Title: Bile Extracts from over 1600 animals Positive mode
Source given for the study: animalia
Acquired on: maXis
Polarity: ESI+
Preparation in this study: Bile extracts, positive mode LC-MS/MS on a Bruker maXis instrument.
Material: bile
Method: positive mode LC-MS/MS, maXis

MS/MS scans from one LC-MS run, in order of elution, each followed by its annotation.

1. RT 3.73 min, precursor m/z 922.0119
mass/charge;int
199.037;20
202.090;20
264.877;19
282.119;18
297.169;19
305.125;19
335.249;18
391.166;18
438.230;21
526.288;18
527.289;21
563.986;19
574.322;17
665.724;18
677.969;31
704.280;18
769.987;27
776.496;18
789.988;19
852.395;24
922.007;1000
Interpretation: Not annotated.

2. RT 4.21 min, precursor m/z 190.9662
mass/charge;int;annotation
108.986;117;
109.981;38;
110.992;50;
112.008;26;
112.987;24;
113.990;35;
114.994;21;
120.952;21;
122.957;25;
131.003;24;
135.045;56;
139.005;149;
140.006;30;
144.960;79;C6H3Cl2+ (loss of CH2O2)
146.938;21;
146.959;64;
148.984;22;
162.970;25;
164.968;29;
169.035;21;
172.956;1000;C7H3Cl2O+ (loss of H2O)
173.958;62;
174.956;563;
Interpretation: Likely formula C7H4Cl2O2 ([M+H]+, ion C7H5Cl2O2+). Likely class: Benzene and substituted derivatives.
Structure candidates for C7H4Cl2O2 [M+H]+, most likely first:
  2,4-Dichlorobenzoic acid, O=C(O)c1ccc(Cl)cc1Cl, p=45%
  2,6-dichlorobenzoic acid, O=C(O)c1c(Cl)cccc1Cl, p=5%
  2,5-dichlorobenzoic acid, O=C(O)c1cc(Cl)ccc1Cl, p=5%
  other, p=45%

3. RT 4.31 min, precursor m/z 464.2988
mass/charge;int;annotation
126.023;459;
131.086;209;C10H11+
133.101;268;C10H13+
135.117;314;C10H15+
143.086;209;C11H11+
145.103;291;C11H13+
147.118;325;C11H15+
158.082;324;C7H12NO3+
159.117;452;C12H15+
161.134;375;
171.116;225;C13H15+
173.128;211;
175.147;199;C13H19+
183.122;204;
185.132;360;C14H17+
187.145;195;
199.148;821;C15H19+
200.154;242;
209.130;942;C16H17+
211.148;690;C16H19+
213.165;903;C16H21+
225.163;289;C17H21+
227.142;1000;C16H19O+
227.176;292;
229.157;217;C16H21O+
231.172;212;
241.158;228;C17H21O+
243.138;305;C16H19O2+
253.162;204;C11H25O6+
307.242;242;C23H31+ (loss of C3H11NO6)
319.242;602;C24H31+ (loss of C2H11NO6)
335.235;506;C24H31O+ (loss of C2H11NO5)
337.249;955;
338.251;231;
353.246;485;C24H33O2+ (loss of C2H9NO4)
412.281;705;
Interpretation: The ion is C26H42NO6+. Likely class: Steroids and steroid derivatives.

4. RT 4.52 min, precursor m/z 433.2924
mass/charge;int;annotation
109.099;113;
131.084;144;C10H11+
133.102;220;C10H13+
135.117;138;C10H15+
143.081;101;
145.102;264;C11H13+
147.103;118;
147.120;225;
157.104;146;
159.066;176;C7H11O4+
159.118;338;C12H15+
161.132;225;C12H17+
171.114;123;
173.130;181;
175.151;122;
185.133;203;C14H17+
187.148;168;C14H19+
197.133;126;C15H17+
199.150;449;C15H19+
200.150;161;
211.145;166;
213.164;496;C16H21+
214.165;124;
215.176;127;
217.160;105;C15H21O+
227.182;193;C17H23+
231.177;120;
239.177;131;C18H23+ (loss of C8H18O5)
241.192;230;
253.195;241;C19H25+ (loss of C7H16O5)
254.201;267;
255.212;253;C19H27+ (loss of C7H14O5)
256.213;106;
281.226;181;C21H29+ (loss of C5H12O5)
415.286;1000;C26H39O4+ (loss of H2O)
416.279;234;
Interpretation: Level 3: related to the [M+H-2H2O]+ ion of Varanic acid, CC(CCC(O)C(C)C(=O)O)C1CCC2C3C(O)CC4CC(O)CCC4(C)C3CC(O)C12C, with +O -CH2 (+1.9793 Da). That gives C26H41O5+. The link is tentative.

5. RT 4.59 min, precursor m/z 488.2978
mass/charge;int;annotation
148.006;7;
149.135;6;
157.103;5;
158.084;16;
159.121;8;
175.144;6;
183.114;8;
199.154;15;
203.146;6;
209.133;11;C16H17+
211.153;9;
213.164;13;C16H21+
223.149;6;C17H19+
227.146;18;
227.176;9;
295.238;5;
319.242;13;
320.244;6;
337.249;18;C22H34NaO+ (loss of C4H9NO5)
338.247;13;
395.257;6;
412.283;29;
413.267;128;C24H38NaO4+ (loss of C2H5NO2)
414.271;44;
431.272;15;C24H40NaO5+ (loss of C2H3NO)
452.272;12;
468.260;7;
470.198;6;
470.288;122;C26H41NNaO5+ (loss of H2O)
471.289;33;
472.299;7;
486.248;24;
488.297;1000;C26H43NNaO6+ (precursor)
Interpretation: The ion is C26H43NNaO6+. Likely class: Steroids and steroid derivatives.

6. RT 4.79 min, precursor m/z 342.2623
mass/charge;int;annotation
95.082;88;
97.105;98;
107.085;101;C8H11+
109.109;66;
111.082;68;C7H11O+
136.931;45;
139.109;61;
144.104;661;C7H14NO2+ (loss of C12H22O2)
145.101;53;C11H13+ (loss of C8H23NO4)
157.050;957;C7H9O4+ (loss of C12H27N)
158.039;65;
162.113;49;C7H16NO3+ (loss of C12H20O)
163.144;158;
171.084;51;
181.160;375;C12H21O+ (loss of C7H15NO3)
182.160;126;
184.082;49;
195.116;45;
199.169;593;C12H23O2+ (loss of C7H13NO2)
200.168;57;
240.233;798;C15H30NO+ (loss of C4H6O3)
241.228;71;
268.174;49;
283.187;772;C16H27O4+ (loss of C3H9N)
284.192;198;
342.260;1000;C19H36NO4+ (precursor)
Interpretation: The ion is C19H36NO4+. Likely class: Fatty Acyls.

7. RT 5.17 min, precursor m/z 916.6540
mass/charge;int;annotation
157.101;22;
252.160;21;
257.188;20;
321.223;23;
321.260;45;C24H33+
337.257;33;
339.273;48;
411.298;33;
412.283;93;
413.293;37;
414.176;29;
414.299;1000;
415.306;194;C23H43O6+
416.289;41;C24H38N3O3+
428.310;40;
429.320;22;
430.278;30;
430.312;27;
431.290;30;
432.237;24;
432.310;238;
433.313;71;
450.314;134;
451.319;60;
466.313;20;
469.277;20;
470.283;84;
472.209;47;
472.301;566;
473.308;35;
494.281;23;
Interpretation: The ion is C52H90N3O10+. Another ion of the same compound would help confirm this.

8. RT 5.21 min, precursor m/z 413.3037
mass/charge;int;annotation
105.069;131;C8H9+
107.086;174;C8H11+
109.100;101;C8H13+
113.098;109;
119.085;167;C9H11+
121.099;154;
133.100;239;C10H13+
135.117;102;C10H15+
143.087;102;
145.101;392;C11H13+
147.119;350;C11H15+
149.134;104;C11H17+
157.100;155;C12H13+
159.116;438;C12H15+
161.132;236;C12H17+
171.114;160;
173.131;177;C13H17+
185.132;185;C14H17+
187.150;182;C14H19+
199.148;364;C15H19+
201.164;269;C15H21+
211.152;116;
213.163;430;C16H21+
214.169;97;
215.180;314;C16H23+ (loss of C11H18O3)
227.179;329;C17H23+ (loss of C10H18O3)
229.161;104;
239.180;134;C18H23+ (loss of C9H18O3)
241.195;268;C18H25+ (loss of C9H16O3)
253.195;125;C19H25+ (loss of C8H16O3)
255.212;344;C19H27+ (loss of C8H14O3)
305.209;227;
319.227;214;
339.264;107;
367.298;212;
413.303;1000;C27H41O3+ (precursor)
Interpretation: Level 3: related to the [M+H-2H2O]+ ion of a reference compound, CC(CCC(O)C(C)C(=O)O)C1CCC2C3C(O)CC4CC(O)CCC4(C)C3CCC12C, with -H2 (-2.0157 Da). That gives C27H41O3+. The formula is firmer than the structure.
